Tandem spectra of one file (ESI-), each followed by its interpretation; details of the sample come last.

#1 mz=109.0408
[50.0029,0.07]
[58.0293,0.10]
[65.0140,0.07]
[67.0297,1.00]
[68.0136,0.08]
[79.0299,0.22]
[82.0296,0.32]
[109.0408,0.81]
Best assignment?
C5H5N2O-; most likely C5H6N2O as [M-H]-. No structure assigned. Observed at 23.1 min.
Assigned peaks: 50.0029 C3N- | 65.0140 C3HN2- | 67.0297 C3H3N2- | 68.0136 C3H2NO- | 79.0299 C4H3N2- | 82.0296 C4H4NO- | 109.0408 precursor
Candidates for C5H6N2O [M-H]-, with the chance of each: N-[(Z)-2-cyanoethenyl]acetamide, CC(=O)NC=CC#N 50% | N-(1-cyanoethenyl)acetamide, C=C(C#N)NC(C)=O 12% | 1-Acetylimidazole, CC(=O)n1ccnc1 4% | other 34%

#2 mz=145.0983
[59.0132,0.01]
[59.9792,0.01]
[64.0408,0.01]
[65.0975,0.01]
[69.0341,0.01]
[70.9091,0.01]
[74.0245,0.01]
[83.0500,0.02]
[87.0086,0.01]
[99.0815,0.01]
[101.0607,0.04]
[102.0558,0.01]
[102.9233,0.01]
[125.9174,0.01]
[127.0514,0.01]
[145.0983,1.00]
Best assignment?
Composition C6H13N2O2-; not identified further. Observed at 23.4 min.
Assigned peaks: 59.0132 C2H3O2- | 64.0408 CH6NO2- | 69.0341 C4H5O- | 74.0245 C2H4NO2- | 83.0500 C5H7O- | 101.0607 C5H9O2- | 102.0558 C4H8NO2- | 145.0983 precursor

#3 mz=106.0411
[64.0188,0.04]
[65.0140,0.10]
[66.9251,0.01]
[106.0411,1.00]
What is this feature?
C5H4N3-; most likely C5H5N3 as [M-H]-. No structure assigned. Observed at 23.4 min.
Assigned peaks: 64.0188 C4H2N- | 65.0140 C3HN2- | 106.0411 precursor
Candidates for C5H5N3 [M-H]-, with the chance of each: 5H-imidazo[1,2-b]pyrazole, c1cn2[nH]ccc2n1 12% | 5-methyl-1H-pyrazole-3-carbonitrile, Cc1cc(C#N)n[nH]1 3% | other 85%

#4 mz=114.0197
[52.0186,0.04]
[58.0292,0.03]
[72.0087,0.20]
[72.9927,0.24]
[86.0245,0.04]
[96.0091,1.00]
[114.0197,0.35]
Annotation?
Composition C4H4NO3-; not identified further. Observed at 23.6 min.
Assigned peaks: 52.0186 C3H2N- | 72.0087 C2H2NO2- | 72.9927 C2HO3- | 96.0091 C4H2NO2- | 114.0197 precursor

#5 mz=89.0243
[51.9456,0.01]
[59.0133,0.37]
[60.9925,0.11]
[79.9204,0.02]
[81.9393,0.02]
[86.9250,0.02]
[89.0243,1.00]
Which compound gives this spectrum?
C3H5O3-; most likely C3H6O3 as [M-H]-. No structure assigned. Observed at 23.8 min.
Assigned peaks: 59.0133 C2H3O2- | 60.9925 CHO3- | 89.0243 precursor
Candidates for C3H6O3 [M-H]-, with the chance of each: 3-hydroxypropionic acid, O=C(O)CCO 30% | Methoxyacetic acid, COCC(=O)O 9% | oxetane-2,2-diol, OC1(O)CCO1 9% | other 52%

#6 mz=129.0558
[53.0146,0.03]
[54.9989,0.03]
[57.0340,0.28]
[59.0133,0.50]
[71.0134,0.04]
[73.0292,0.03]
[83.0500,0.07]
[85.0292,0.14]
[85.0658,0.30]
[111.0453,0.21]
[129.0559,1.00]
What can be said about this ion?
Composition C6H9O3-; not identified further. Observed at 24.0 min.
Assigned peaks: 57.0340 C3H5O- | 59.0133 C2H3O2- | 71.0134 C3H3O2- | 73.0292 C3H5O2- | 83.0500 C5H7O- | 85.0292 C4H5O2- | 85.0658 C5H9O- | 111.0453 C6H7O2- | 129.0559 precursor

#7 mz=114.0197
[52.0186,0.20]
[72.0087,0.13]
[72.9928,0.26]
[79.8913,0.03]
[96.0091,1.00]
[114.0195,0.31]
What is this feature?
Composition C4H4NO3-; not identified further. Observed at 24.1 min.
Assigned peaks: 52.0186 C3H2N- | 72.0087 C2H2NO2- | 72.9928 C2HO3- | 96.0091 C4H2NO2- | 114.0195 precursor

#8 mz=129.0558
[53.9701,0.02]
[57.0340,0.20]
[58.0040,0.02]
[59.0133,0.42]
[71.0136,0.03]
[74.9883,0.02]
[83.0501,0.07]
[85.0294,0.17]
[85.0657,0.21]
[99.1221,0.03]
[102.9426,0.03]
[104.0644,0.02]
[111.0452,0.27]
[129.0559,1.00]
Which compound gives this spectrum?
Composition C6H9O3-; not identified further. Observed at 24.6 min.
Assigned peaks: 57.0340 C3H5O- | 59.0133 C2H3O2- | 71.0136 C3H3O2- | 83.0501 C5H7O- | 85.0294 C4H5O2- | 85.0657 C5H9O- | 111.0452 C6H7O2- | 129.0559 precursor

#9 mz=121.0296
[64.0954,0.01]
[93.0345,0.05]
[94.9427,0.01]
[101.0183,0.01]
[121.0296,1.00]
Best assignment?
C7H5O2-; most likely C7H6O2 as [M-H]-. No structure assigned. Observed at 25.4 min.
Assigned peaks: 93.0345 C6H5O- | 121.0296 precursor
Candidates for C7H6O2 [M-H]-, with the chance of each: 3-Hydroxybenzaldehyde, O=Cc1cccc(O)c1 30% | 2-Hydroxybenzaldehyde, O=Cc1ccccc1O 4% | other 66%

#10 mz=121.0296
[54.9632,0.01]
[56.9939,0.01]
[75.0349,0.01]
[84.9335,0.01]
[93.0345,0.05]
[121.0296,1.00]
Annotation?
C7H5O2-; most likely C7H6O2 as [M-H]-. No structure assigned. Observed at 28.6 min.
Assigned peaks: 93.0345 C6H5O- | 121.0296 precursor
Candidates for C7H6O2 [M-H]-, with the chance of each: 3-Hydroxybenzaldehyde, O=Cc1cccc(O)c1 34% | 2-hydroxy-4-methylidenecyclohexa-2,5-dien-1-one, C=C1C=CC(=O)C(O)=C1 5% | 2-Hydroxybenzaldehyde, O=Cc1ccccc1O 3% | other 58%

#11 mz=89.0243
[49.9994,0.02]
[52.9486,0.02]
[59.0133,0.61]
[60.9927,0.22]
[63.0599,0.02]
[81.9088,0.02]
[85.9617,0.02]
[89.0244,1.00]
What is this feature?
Tentative composition C3H5O3-. Observed at 30.8 min.
Assigned peaks: 59.0133 C2H3O2- | 60.9927 CHO3- | 89.0244 precursor
Candidates for C3H6O3 [M-H]-, with the chance of each: 2-methyloxirane-2,3-diol, CC1(O)OC1O 13% | Methoxyacetic acid, COCC(=O)O 10% | 3-hydroxypropionic acid, O=C(O)CCO 10% | other 67%

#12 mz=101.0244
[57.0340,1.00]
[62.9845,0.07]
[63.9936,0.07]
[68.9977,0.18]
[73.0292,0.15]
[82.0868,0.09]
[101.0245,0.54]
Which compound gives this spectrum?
Composition C4H5O3-; not identified further. Observed at 38.6 min.
Assigned peaks: 57.0340 C3H5O- | 68.9977 C3HO2- | 73.0292 C3H5O2- | 101.0245 precursor

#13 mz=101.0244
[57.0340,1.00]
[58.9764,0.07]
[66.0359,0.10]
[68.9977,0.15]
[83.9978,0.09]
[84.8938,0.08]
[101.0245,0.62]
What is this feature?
Composition C4H5O3-; not identified further. Observed at 39.4 min.
Assigned peaks: 57.0340 C3H5O- | 68.9977 C3HO2- | 101.0245 precursor

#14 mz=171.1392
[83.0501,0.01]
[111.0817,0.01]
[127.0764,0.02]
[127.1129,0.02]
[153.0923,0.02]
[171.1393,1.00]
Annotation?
C10H19O2-; most likely C10H20O2 as [M-H]-. No structure assigned. Observed at 41.9 min.
Assigned peaks: 83.0501 C5H7O- | 111.0817 C7H11O- | 127.0764 C7H11O2- | 127.1129 C8H15O- | 171.1393 precursor

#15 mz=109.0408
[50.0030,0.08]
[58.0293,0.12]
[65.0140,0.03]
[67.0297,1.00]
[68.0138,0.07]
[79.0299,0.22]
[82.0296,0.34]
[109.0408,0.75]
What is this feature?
C5H5N2O-; most likely C5H6N2O as [M-H]-. No structure assigned. Observed at 42.0 min.
Assigned peaks: 50.0030 C3N- | 67.0297 C3H3N2- | 68.0138 C3H2NO- | 79.0299 C4H3N2- | 82.0296 C4H4NO- | 109.0408 precursor
Candidates for C5H6N2O [M-H]-, with the chance of each: N-[(Z)-2-cyanoethenyl]acetamide, CC(=O)NC=CC#N 31% | N-(1-cyanoethenyl)acetamide, C=C(C#N)NC(C)=O 12% | 1-Acetylimidazole, CC(=O)n1ccnc1 4% | other 53%

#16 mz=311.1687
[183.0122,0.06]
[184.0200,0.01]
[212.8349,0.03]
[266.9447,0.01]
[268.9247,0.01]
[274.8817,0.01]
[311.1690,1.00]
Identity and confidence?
C17H27O3S-; most likely C17H28O3S as [M-H]-. No structure assigned. Class: Benzene and substituted derivatives. Observed at 42.0 min.
Assigned peaks: 183.0122 C8H7O3S- | 184.0200 C8H8O3S-• | 311.1690 precursor

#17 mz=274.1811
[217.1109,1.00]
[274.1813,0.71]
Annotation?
C17H24NO2-; most likely C17H25NO2 as [M-H]-. No structure assigned. Observed at 42.2 min.
Assigned peaks: 217.1109 C13H15NO2-• | 274.1813 precursor

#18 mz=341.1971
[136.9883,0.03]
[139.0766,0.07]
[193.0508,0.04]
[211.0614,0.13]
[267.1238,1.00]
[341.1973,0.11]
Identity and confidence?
C18H29O6-; most likely C18H30O6 as [M-H]-. No structure assigned. Observed at 43.4 min.
Assigned peaks: 139.0766 C8H11O2- | 211.0614 C10H11O5- | 267.1238 C14H19O5- | 341.1973 precursor
Candidates for C18H30O6 [M-H]-, with the chance of each: tributyl (Z)-prop-1-ene-1,2,3-tricarboxylate, CCCCOC(=O)C=C(CC(=O)OCCCC)C(=O)OCCCC 43% | tris(2-methylpropyl) (E)-prop-1-ene-1,2,3-tricarboxylate, CC(C)COC(=O)C=C(CC(=O)OCC(C)C)C(=O)OCC(C)C 10% | tributan-2-yl (Z)-prop-1-ene-1,2,3-tricarboxylate, CCC(C)OC(=O)C=C(CC(=O)OC(C)CC)C(=O)OC(C)CC 9% | other 38%

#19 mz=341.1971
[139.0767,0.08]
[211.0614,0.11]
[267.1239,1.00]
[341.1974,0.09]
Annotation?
C18H29O6-; most likely C18H30O6 as [M-H]-. No structure assigned. Observed at 43.9 min.
Assigned peaks: 139.0767 C8H11O2- | 211.0614 C10H11O5- | 267.1239 C14H19O5- | 341.1974 precursor
Candidates for C18H30O6 [M-H]-, with the chance of each: tributyl (Z)-prop-1-ene-1,2,3-tricarboxylate, CCCCOC(=O)C=C(CC(=O)OCCCC)C(=O)OCCCC 43% | tris(2-methylpropyl) (E)-prop-1-ene-1,2,3-tricarboxylate, CC(C)COC(=O)C=C(CC(=O)OCC(C)C)C(=O)OCC(C)C 10% | tributan-2-yl (Z)-prop-1-ene-1,2,3-tricarboxylate, CCC(C)OC(=O)C=C(CC(=O)OC(C)CC)C(=O)OC(C)CC 9% | other 38%

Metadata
Source: Mus musculus
Acquired on: Thermo Exactive Plus Orbitrap
Study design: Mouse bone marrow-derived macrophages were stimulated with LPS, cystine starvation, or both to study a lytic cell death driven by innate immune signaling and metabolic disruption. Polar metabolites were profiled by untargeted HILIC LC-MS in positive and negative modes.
Material: bone marrow-derived macrophages
Time: 9 h
Treatment: medium control (no LPS, complete medium)
Method: HILIC, negative mode
Genotype: wild type
Dataset: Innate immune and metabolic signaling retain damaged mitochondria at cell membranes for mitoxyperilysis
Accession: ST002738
